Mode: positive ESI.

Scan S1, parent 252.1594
(69.071,105) (C5H9+)
(93.070,75) (C7H9+)
(108.081,78)
(114.092,46) (C6H12NO+)
(121.065,999) (C8H9O+)
(138.091,222) (C8H12NO+)
(144.961,65)
(212.848,44)
(234.150,67) (C14H20NO2+ (loss of H2O))
(252.158,154) (C14H22NO3+ precursor)
Call: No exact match. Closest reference: 3-hydroxynonanoyl tyramine, CCCCCCC(O)CC(=O)NCCc1ccc(O)cc1 ([M+H]+ 294.2064), shifted by -42.0470 (-C3H6). That gives C14H21NO3 ([M+H]+). Suggests C3H6 fewer (shorter chain). The link is tentative. Elutes at 197 s.

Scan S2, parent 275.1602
(57.071,426) (C4H9+)
(59.050,290) (C3H7O+)
(74.024,140) (C2H4NO2+)
(84.081,139) (C5H10N+)
(100.076,119) (C5H10NO+)
(102.092,999) (C5H12NO+)
(118.087,966) (C5H12NO2+)
(146.081,99) (C6H12NO3+)
(148.097,136) (C6H14NO3+)
(219.154,521)
Call: Ion formula C12H23N2O5+; adduct and structure open. Class: Carboxylic acids and derivatives. Elutes at 212 s.

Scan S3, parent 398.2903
(56.050,212) (C3H6N+)
(67.055,87) (C5H7+)
(74.061,606) (C3H8NO+)
(81.070,179) (C6H9+)
(95.086,88) (C7H11+)
(102.055,464) (C4H8NO2+)
(120.066,999) (C4H10NO3+)
(220.266,249)
(279.232,83)
(380.276,176)
Call: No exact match. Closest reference: FA 15:1 amide of threonine ([M+H]+ 342.2639), shifted by +56.0262 (+C3H4O). So [M+H]+ of C22H39NO5. Treat the relationship as a lead only. Elutes at 273 s.

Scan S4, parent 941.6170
(72.081,247) (C4H10N+)
(84.045,238) (C4H6NO+)
(86.097,999) (C5H12N+)
(102.055,600) (C4H8NO2+)
(199.181,323) (C11H23N2O+)
(227.176,383) (C12H23N2O2+)
(240.232,276) (C15H30NO+)
(342.263,211)
(370.259,679) (C20H36NO5+)
(483.342,428)
Call: C47H85N6O13+; most likely C47H84N6O13 as [M+H]+. No structure assigned. Elutes at 354 s.

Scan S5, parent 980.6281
(72.081,149) (C4H10N+)
(84.045,158) (C4H6NO+)
(86.097,999) (C5H12N+)
(199.180,243) (C11H23N2O+)
(201.123,132)
(227.175,145) (C12H23N2O2+)
(229.118,127) (C10H17N2O4+)
(296.185,206) (C14H24N4O3+•)
(314.196,181)
(441.272,140) (C21H37N4O6+)
Call: C49H86N7O13+; most likely C49H85N7O13 as [M+H]+. No structure assigned. Class: Peptidomimetics. Elutes at 358 s.
Structure candidates for C49H85N7O13 [M+H]+, most likely first: CC(C)CCCCCC1CC(=O)NC(CCC(=O)O)C(=O)NC(CC(C)C)C(=O)NC(CC(C)C)C(=O)NC(C(C)C)C(=O)NC(CC(=O)O)C(=O)NC(CC(C)C)C(=O)NC(CC(C)C)C(=O)O1 (in silico) 0.09; CCCCCCCCC1CC(=O)NC(CCC(=O)O)C(=O)NC(CC(C)C)C(=O)NC(CC(C)C)C(=O)NC(C(C)C)C(=O)NC(CC(=O)O)C(=O)NC(CC(C)C)C(=O)NC(CC(C)C)C(=O)O1 (in silico) 0.05; CC(C)CCCCCCC1CC(=O)NC(CCC(=O)O)C(=O)NC(CC(C)C)C(=O)NC(CC(C)C)C(=O)NC(C(C)C)C(=O)NC(CC(=O)O)C(=O)NC(CC(C)C)C(=O)NC(C(C)C)C(=O)O1 0.05; other 0.81

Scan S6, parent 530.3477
(85.065,155) (C5H9O+)
(91.055,81) (C7H7+)
(111.081,96) (C7H11O+)
(127.075,111) (C7H11O2+)
(133.101,999) (C10H13+)
(149.096,279) (C10H13O+)
(153.091,97) (C9H13O2+)
(171.102,154) (C9H15O3+)
(189.112,106) (C9H17O4+)
(303.317,65)
Call: Ion formula C31H48NO6+; adduct and structure open. Class: Benzene and substituted derivatives. Elutes at 361 s.

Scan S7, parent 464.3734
(57.071,150) (C4H9+)
(74.097,999) (C4H12N+)
(116.891,35)
(140.185,31)
(338.012,37)
Call: Ion formula C28H50NO4+; adduct and structure open. Elutes at 390 s.

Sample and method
The study covers: Botrytis cinerea, Bacillus subtilis
Instrument: Q Exactive HF
Method: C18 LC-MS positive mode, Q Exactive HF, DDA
Study: Botrytis-Bacillus - Interaction
